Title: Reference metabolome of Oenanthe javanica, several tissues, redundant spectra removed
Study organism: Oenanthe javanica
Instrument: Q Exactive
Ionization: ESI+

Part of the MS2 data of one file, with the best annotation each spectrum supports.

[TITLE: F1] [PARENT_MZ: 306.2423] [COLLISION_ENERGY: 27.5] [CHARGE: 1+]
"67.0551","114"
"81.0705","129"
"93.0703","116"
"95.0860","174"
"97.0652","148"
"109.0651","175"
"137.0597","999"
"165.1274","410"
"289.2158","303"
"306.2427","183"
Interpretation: Ion formula probably C19H32NO2+. (p = 0.90).
Peaks:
  306.2427 C19H32NO2+ (precursor)
  289.2158 C19H29O2+
  165.1274 C11H17O+
  137.0597 C8H9O2+
  109.0651 C7H9O+
  97.0652 C6H9O+
  95.0860 C7H11+
  93.0703 C7H9+
  81.0705 C6H9+
  67.0551 C5H7+

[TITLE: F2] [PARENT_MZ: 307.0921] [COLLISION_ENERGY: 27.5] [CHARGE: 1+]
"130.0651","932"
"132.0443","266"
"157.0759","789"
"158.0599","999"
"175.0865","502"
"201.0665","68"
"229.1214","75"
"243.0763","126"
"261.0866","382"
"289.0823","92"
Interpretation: Ion C14H15N2O6+, likely [M+H]+ of C14H14N2O6; structure open. (p = 0.97).
Peaks:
  289.0823 C14H13N2O5+
  261.0866 C13H13N2O4+
  243.0763 C13H11N2O3+
  201.0665 C11H9N2O2+
  175.0865 C10H11N2O+
  158.0599 C10H8NO+
  157.0759 C10H9N2+
  132.0443 C8H6NO+
  130.0651 C9H8N+

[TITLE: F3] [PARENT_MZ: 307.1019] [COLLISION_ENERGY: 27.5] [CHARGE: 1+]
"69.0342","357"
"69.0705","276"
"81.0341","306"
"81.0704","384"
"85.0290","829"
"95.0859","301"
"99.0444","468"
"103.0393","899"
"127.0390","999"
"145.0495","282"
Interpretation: The ion is C12H19O9+. (p = 1.00).
Peaks:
  145.0495 C6H9O4+
  127.0390 C6H7O3+
  103.0393 C4H7O3+
  99.0444 C5H7O2+
  95.0859 C7H11+
  85.0290 C4H5O2+
  81.0704 C6H9+
  81.0341 C5H5O+
  69.0705 C5H9+
  69.0342 C4H5O+

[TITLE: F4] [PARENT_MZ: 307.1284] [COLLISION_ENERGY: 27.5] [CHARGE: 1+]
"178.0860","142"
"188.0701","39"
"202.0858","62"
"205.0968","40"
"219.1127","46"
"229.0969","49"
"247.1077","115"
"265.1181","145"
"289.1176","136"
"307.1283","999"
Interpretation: The ion is C15H19N2O5+. (p = 0.98).
Peaks:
  307.1283 C15H19N2O5+ (precursor)
  265.1181 C13H17N2O4+
  247.1077 C13H15N2O3+
  229.0969 C13H13N2O2+
  219.1127 C12H15N2O2+
  205.0968 C11H13N2O2+
  202.0858 C12H12NO2+
  188.0701 C11H10NO2+
  178.0860 C10H12NO2+

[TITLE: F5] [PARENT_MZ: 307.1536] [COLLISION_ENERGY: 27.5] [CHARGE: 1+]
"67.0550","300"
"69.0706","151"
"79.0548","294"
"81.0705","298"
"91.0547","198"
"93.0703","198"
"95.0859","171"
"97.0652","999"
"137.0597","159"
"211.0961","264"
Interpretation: The ion is C17H23O5+. (p = 0.98).
Peaks:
  211.0961 C11H15O4+
  137.0597 C8H9O2+
  97.0652 C6H9O+
  95.0859 C7H11+
  93.0703 C7H9+
  91.0547 C7H7+
  81.0705 C6H9+
  79.0548 C6H7+
  69.0706 C5H9+
  67.0550 C5H7+

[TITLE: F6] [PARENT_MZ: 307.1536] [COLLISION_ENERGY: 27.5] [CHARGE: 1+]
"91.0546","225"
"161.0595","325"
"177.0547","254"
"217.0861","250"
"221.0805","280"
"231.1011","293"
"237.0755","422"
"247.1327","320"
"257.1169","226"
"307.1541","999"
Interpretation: The ion is C17H23O5+. (p = 0.99).
Peaks:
  307.1541 C17H23O5+ (precursor)
  257.1169 C16H17O3+
  247.1327 C15H19O3+
  237.0755 C12H13O5+
  231.1011 C14H15O3+
  221.0805 C12H13O4+
  217.0861 C13H13O3+
  177.0547 C10H9O3+
  161.0595 C10H9O2+
  91.0546 C7H7+

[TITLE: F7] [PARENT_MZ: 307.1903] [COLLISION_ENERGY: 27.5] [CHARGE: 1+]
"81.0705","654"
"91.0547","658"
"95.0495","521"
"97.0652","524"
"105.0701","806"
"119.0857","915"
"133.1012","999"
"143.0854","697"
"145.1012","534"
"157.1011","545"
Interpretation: The ion is C18H27O4+. (p = 1.00).
Peaks:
  157.1011 C12H13+
  145.1012 C11H13+
  143.0854 C11H11+
  133.1012 C10H13+
  119.0857 C9H11+
  105.0701 C8H9+
  97.0652 C6H9O+
  95.0495 C6H7O+
  91.0547 C7H7+
  81.0705 C6H9+

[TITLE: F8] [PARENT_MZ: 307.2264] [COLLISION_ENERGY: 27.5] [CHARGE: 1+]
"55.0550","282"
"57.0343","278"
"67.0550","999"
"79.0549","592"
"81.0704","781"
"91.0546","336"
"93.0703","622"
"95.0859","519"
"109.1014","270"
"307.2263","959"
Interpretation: The ion is C19H31O3+. (p = 1.00).
Peaks:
  307.2263 C19H31O3+ (precursor)
  109.1014 C8H13+
  95.0859 C7H11+
  93.0703 C7H9+
  91.0546 C7H7+
  81.0704 C6H9+
  79.0549 C6H7+
  67.0550 C5H7+
  57.0343 C3H5O+
  55.0550 C4H7+

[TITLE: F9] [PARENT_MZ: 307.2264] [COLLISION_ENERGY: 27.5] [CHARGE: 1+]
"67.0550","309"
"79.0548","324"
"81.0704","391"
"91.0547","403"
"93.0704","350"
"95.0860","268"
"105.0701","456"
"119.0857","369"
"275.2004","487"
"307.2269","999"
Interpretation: The ion is C19H31O3+. (p = 1.00).
Peaks:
  307.2269 C19H31O3+ (precursor)
  275.2004 C18H27O2+
  119.0857 C9H11+
  105.0701 C8H9+
  95.0860 C7H11+
  93.0704 C7H9+
  91.0547 C7H7+
  81.0704 C6H9+
  79.0548 C6H7+
  67.0550 C5H7+
Candidates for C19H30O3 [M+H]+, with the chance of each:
  CCC=CCC1C(=O)C=CC1CCCCCCCC(=O)OC 0.10
  not listed 0.90

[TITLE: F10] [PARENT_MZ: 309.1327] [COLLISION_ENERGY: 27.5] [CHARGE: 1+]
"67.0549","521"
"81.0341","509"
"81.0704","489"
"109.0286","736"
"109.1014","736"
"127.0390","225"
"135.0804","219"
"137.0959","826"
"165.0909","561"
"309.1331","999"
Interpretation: Ion C16H21O6+, likely [M+H]+ of C16H20O6; structure open. (p = 0.75).
Peaks:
  309.1331 C16H21O6+ (precursor)
  165.0909 C10H13O2+
  137.0959 C9H13O+
  135.0804 C9H11O+
  127.0390 C6H7O3+
  109.1014 C8H13+
  109.0286 C6H5O2+
  81.0704 C6H9+
  81.0341 C5H5O+
  67.0549 C5H7+

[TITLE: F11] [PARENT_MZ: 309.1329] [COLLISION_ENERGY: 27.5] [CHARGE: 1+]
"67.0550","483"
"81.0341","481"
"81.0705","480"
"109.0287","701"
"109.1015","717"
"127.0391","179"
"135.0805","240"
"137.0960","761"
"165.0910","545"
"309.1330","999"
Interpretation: Ion C16H21O6+, likely [M+H]+ of C16H20O6; structure open. (p = 0.75).
Peaks:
  309.1330 C16H21O6+ (precursor)
  165.0910 C10H13O2+
  137.0960 C9H13O+
  135.0805 C9H11O+
  127.0391 C6H7O3+
  109.1015 C8H13+
  109.0287 C6H5O2+
  81.0705 C6H9+
  81.0341 C5H5O+
  67.0550 C5H7+

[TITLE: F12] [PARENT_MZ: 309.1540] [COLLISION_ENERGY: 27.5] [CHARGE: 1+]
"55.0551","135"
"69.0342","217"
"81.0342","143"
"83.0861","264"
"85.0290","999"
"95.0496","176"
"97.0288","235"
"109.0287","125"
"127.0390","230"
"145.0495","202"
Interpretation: Ion C13H25O8+, likely [M+H]+ of C13H24O8; structure open. Class: Fatty Acyls. (p = 0.95).
Peaks:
  145.0495 C6H9O4+
  127.0390 C6H7O3+
  109.0287 C6H5O2+
  97.0288 C5H5O2+
  95.0496 C6H7O+
  85.0290 C4H5O2+
  83.0861 C6H11+
  81.0342 C5H5O+
  69.0342 C4H5O+
  55.0551 C4H7+

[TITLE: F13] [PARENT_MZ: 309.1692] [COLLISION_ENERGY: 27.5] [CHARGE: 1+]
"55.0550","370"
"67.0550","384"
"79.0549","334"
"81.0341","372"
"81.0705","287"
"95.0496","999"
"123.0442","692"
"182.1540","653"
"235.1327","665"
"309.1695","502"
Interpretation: The ion is C17H25O5+. (p = 0.98).
Peaks:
  309.1695 C17H25O5+ (precursor)
  235.1327 C14H19O3+
  123.0442 C7H7O2+
  95.0496 C6H7O+
  81.0705 C6H9+
  81.0341 C5H5O+
  79.0549 C6H7+
  67.0550 C5H7+
  55.0550 C4H7+

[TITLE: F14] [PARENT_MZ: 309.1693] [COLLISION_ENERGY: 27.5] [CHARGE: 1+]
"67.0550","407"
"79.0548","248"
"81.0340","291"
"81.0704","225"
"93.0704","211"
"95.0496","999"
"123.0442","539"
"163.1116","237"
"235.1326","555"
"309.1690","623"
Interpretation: The ion is C17H25O5+. (p = 0.98).
Peaks:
  309.1690 C17H25O5+ (precursor)
  235.1326 C14H19O3+
  163.1116 C11H15O+
  123.0442 C7H7O2+
  95.0496 C6H7O+
  93.0704 C7H9+
  81.0704 C6H9+
  81.0340 C5H5O+
  79.0548 C6H7+
  67.0550 C5H7+

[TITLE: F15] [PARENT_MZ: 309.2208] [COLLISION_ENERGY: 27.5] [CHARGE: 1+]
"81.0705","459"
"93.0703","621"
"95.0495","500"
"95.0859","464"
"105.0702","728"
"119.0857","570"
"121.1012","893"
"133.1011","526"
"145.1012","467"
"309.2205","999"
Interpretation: The ion is C22H29O+. (p = 0.97).
Peaks:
  309.2205 C22H29O+ (precursor)
  145.1012 C11H13+
  133.1011 C10H13+
  121.1012 C9H13+
  119.0857 C9H11+
  105.0702 C8H9+
  95.0859 C7H11+
  95.0495 C6H7O+
  93.0703 C7H9+
  81.0705 C6H9+

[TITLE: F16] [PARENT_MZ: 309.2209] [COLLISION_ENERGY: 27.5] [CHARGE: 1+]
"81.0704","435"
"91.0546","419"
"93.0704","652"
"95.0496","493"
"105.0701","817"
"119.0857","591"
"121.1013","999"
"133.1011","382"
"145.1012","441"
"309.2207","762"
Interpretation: The ion is C22H29O+. (p = 0.97).
Peaks:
  309.2207 C22H29O+ (precursor)
  145.1012 C11H13+
  133.1011 C10H13+
  121.1013 C9H13+
  119.0857 C9H11+
  105.0701 C8H9+
  95.0496 C6H7O+
  93.0704 C7H9+
  91.0546 C7H7+
  81.0704 C6H9+

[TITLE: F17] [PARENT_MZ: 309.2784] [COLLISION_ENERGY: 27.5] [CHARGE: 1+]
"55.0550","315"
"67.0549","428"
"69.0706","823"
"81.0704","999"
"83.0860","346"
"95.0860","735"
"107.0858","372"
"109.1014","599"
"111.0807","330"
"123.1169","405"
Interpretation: The ion is C20H37O2+. (p = 1.00).
Peaks:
  123.1169 C9H15+
  111.0807 C7H11O+
  109.1014 C8H13+
  107.0858 C8H11+
  95.0860 C7H11+
  83.0860 C6H11+
  81.0704 C6H9+
  69.0706 C5H9+
  67.0549 C5H7+
  55.0550 C4H7+

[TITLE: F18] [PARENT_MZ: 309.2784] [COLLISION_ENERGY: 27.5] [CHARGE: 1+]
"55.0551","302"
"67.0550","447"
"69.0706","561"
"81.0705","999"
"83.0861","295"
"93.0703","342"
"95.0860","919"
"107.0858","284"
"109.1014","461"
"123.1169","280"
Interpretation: The ion is C20H37O2+. Class: Fatty Acyls. (p = 1.00).
Peaks:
  123.1169 C9H15+
  109.1014 C8H13+
  107.0858 C8H11+
  95.0860 C7H11+
  93.0703 C7H9+
  83.0861 C6H11+
  81.0705 C6H9+
  69.0706 C5H9+
  67.0550 C5H7+
  55.0551 C4H7+

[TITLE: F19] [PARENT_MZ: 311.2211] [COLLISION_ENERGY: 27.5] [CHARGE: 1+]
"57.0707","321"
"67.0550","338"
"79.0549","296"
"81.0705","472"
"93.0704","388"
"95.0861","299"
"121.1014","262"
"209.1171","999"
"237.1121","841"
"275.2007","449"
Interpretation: The ion is C18H31O4+. (p = 0.99).
Peaks:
  275.2007 C18H27O2+
  209.1171 C12H17O3+
  121.1014 C9H13+
  95.0861 C7H11+
  93.0704 C7H9+
  81.0705 C6H9+
  79.0549 C6H7+
  67.0550 C5H7+
  57.0707 C4H9+

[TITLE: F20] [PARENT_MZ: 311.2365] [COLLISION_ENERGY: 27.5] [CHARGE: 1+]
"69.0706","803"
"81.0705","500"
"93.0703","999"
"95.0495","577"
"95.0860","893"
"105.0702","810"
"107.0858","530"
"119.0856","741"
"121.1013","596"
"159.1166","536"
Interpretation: The ion is C22H31O+. (p = 0.99).
Peaks:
  159.1166 C12H15+
  121.1013 C9H13+
  119.0856 C9H11+
  107.0858 C8H11+
  105.0702 C8H9+
  95.0860 C7H11+
  95.0495 C6H7O+
  93.0703 C7H9+
  81.0705 C6H9+
  69.0706 C5H9+

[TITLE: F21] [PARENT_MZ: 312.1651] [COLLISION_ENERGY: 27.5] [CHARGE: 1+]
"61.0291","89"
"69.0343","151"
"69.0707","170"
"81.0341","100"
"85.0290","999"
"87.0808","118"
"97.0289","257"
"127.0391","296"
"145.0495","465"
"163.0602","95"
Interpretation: Ion C12H26NO8+, likely [M+NH4]+ of C12H22O8; structure open. (p = 0.96).
Peaks:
  163.0602 C6H11O5+
  145.0495 C6H9O4+
  127.0391 C6H7O3+
  97.0289 C5H5O2+
  87.0808 C5H11O+
  85.0290 C4H5O2+
  81.0341 C5H5O+
  69.0707 C5H9+
  69.0343 C4H5O+
  61.0291 C2H5O2+

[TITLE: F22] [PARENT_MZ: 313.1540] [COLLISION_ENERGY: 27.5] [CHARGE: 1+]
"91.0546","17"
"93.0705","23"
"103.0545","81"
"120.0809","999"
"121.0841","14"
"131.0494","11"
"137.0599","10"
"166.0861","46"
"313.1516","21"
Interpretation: Neutral formula C18H20N2O3 ([M+H]+); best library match Phe-Phe, SMILES NC(Cc1ccccc1)C(=O)NC(Cc1ccccc1)C(=O)O. Stereochemistry is not determined.
Peaks:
  313.1516 C18H21N2O3+ (precursor)
  166.0861 C9H12NO2+ (piece *NC(Cc1ccccc1)C(=O)O)
  120.0809 C8H10N+ phenylalanine immonium
  103.0545 C8H7+
  93.0705 C7H9+ (piece *Cc1ccccc1)
  91.0546 C7H7+ benzyl/tropylium

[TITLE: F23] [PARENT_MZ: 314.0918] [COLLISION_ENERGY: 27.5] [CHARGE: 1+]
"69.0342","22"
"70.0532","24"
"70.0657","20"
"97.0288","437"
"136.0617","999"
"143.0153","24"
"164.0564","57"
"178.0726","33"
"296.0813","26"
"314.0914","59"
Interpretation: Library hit: 5'-Deoxy-5'-(methylsulfinyl)adenosine; C11H15N5O4S; [M+H]+; CS(=O)CC1OC(n2cnc3c(N)ncnc32)C(O)C1O.
Peaks:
  314.0914 C11H16N5O4S+ (precursor)
  178.0726 C7H8N5O+
  164.0564 C6H6N5O+
  136.0617 C5H6N5+ protonated adenine
  97.0288 C5H5O2+
  70.0657 C4H8N+
  69.0342 C4H5O+

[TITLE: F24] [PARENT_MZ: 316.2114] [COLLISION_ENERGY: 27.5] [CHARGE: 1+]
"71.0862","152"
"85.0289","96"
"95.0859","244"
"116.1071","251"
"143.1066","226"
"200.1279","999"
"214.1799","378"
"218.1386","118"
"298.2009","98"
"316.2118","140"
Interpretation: Ion C16H30NO5+, likely [M+H]+ of C16H29NO5; structure open. (p = 0.82).
Peaks:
  316.2118 C16H30NO5+ (precursor)
  298.2009 C16H28NO4+
  218.1386 C10H20NO4+
  214.1799 C12H24NO2+
  200.1279 C10H18NO3+
  143.1066 C8H15O2+
  116.1071 C6H14NO+
  95.0859 C7H11+
  85.0289 C4H5O2+
  71.0862 C5H11+

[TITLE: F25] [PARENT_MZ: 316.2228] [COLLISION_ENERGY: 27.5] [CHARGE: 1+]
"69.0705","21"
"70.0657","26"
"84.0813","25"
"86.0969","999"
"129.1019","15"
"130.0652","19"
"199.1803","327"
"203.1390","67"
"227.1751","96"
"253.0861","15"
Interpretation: Ion C15H30N3O4+, likely [M+H]+ of C15H29N3O4; structure open. (p = 0.99).
Peaks:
  227.1751 C12H23N2O2+
  203.1390 C9H19N2O3+
  199.1803 C11H23N2O+
  86.0969 C5H12N+
Candidates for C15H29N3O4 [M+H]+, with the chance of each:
  Ile-Ile-Ala, CCC(C)C(N)C(=O)NC(C(=O)NC(C)C(=O)O)C(C)CC 0.09
  Leu-Leu-Ala, CC(C)CC(N)C(=O)NC(CC(C)C)C(=O)NC(C)C(=O)O 0.06
  Ile-Leu-Ala, CCC(C)C(N)C(=O)NC(CC(C)C)C(=O)NC(C)C(=O)O 0.06
  Leu-Ile-Ala, CCC(C)C(NC(=O)C(N)CC(C)C)C(=O)NC(C)C(=O)O 0.05
  not listed 0.74

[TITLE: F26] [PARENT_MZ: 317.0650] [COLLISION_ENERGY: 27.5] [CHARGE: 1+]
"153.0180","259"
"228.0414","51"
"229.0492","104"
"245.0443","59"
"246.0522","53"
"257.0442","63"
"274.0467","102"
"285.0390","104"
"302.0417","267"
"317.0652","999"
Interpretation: The ion is C16H13O7+. Class: Flavonoids. (p = 1.00).
Peaks:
  317.0652 C16H13O7+ (precursor)
  302.0417 C15H10O7+•
  285.0390 C15H9O6+
  274.0467 C14H10O6+•
  257.0442 C14H9O5+
  246.0522 C13H10O5+•
  245.0443 C13H9O5+
  229.0492 C13H9O4+
  228.0414 C13H8O4+•
  153.0180 C7H5O4+

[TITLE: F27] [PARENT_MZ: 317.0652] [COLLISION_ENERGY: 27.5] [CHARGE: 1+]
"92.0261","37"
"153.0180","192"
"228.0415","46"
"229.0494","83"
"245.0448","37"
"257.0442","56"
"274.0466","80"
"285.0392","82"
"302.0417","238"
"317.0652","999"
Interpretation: The ion is C16H13O7+. (p = 1.00).
Peaks:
  317.0652 C16H13O7+ (precursor)
  302.0417 C15H10O7+•
  285.0392 C15H9O6+
  274.0466 C14H10O6+•
  257.0442 C14H9O5+
  245.0448 C13H9O5+
  229.0494 C13H9O4+
  228.0415 C13H8O4+•
  153.0180 C7H5O4+
  92.0261 C6H4O+•

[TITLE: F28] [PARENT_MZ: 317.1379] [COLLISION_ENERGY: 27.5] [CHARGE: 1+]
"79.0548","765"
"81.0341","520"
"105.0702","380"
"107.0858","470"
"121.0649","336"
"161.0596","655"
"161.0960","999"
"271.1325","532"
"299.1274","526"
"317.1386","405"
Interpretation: Ion C18H21O5+, likely [M+H]+ of C18H20O5; structure open. (p = 0.85).
Peaks:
  317.1386 C18H21O5+ (precursor)
  299.1274 C18H19O4+
  271.1325 C17H19O3+
  161.0960 C11H13O+
  161.0596 C10H9O2+
  121.0649 C8H9O+
  107.0858 C8H11+
  105.0702 C8H9+
  81.0341 C5H5O+
  79.0548 C6H7+
Candidates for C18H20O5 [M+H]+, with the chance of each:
  5beta-Hydroxy-cis-dehydrocrotonin, CC1CCC2(O)C=CC(=O)CC2C12CC(c1ccoc1)OC2=O 0.08
  CC12CC(c3ccoc3)OC(=O)C1CCC1C(=O)C=CC(O)C12 (in silico) 0.04
  not listed 0.88

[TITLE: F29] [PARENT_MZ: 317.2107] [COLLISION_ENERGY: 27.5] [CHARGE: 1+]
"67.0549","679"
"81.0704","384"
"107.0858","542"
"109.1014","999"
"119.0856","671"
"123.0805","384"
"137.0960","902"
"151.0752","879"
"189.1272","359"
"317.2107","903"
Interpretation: Ion C20H29O3+, likely [M+H]+ of C20H28O3; structure open. (p = 0.79).
Peaks:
  317.2107 C20H29O3+ (precursor)
  189.1272 C13H17O+
  151.0752 C9H11O2+
  137.0960 C9H13O+
  123.0805 C8H11O+
  119.0856 C9H11+
  109.1014 C8H13+
  107.0858 C8H11+
  81.0704 C6H9+
  67.0549 C5H7+
Candidates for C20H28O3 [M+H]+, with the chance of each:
  hydroxyretinoate, CC(C=CC1=C(C)C(O)CCC1(C)C)=CC=CC(C)=CC(=O)O 0.18
  CC(C=CC1=C(C)C(=O)C(O)CC1(C)C)=CC=CC(C)=CCO 0.07
  CC(C=CC=C(C)C=CC(=O)C1(C)CC(O)CC1(C)C)=CC=O 0.05
  CC(C=CC=C(C)C=CC12OC1(C)CC(O)CC2(C)C)=CC=O (in silico) 0.03
  not listed 0.67

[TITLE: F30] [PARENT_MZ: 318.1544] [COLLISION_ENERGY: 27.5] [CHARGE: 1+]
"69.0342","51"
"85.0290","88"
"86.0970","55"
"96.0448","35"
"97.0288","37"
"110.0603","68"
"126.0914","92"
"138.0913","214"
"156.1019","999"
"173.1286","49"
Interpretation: Ion C14H24NO7+, likely [M+H]+ of C14H23NO7; structure open. (p = 0.97).
Peaks:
  156.1019 C8H14NO2+
  138.0913 C8H12NO+
  126.0914 C7H12NO+
  110.0603 C6H8NO+
  86.0970 C5H12N+
  85.0290 C4H5O2+
  69.0342 C4H5O+
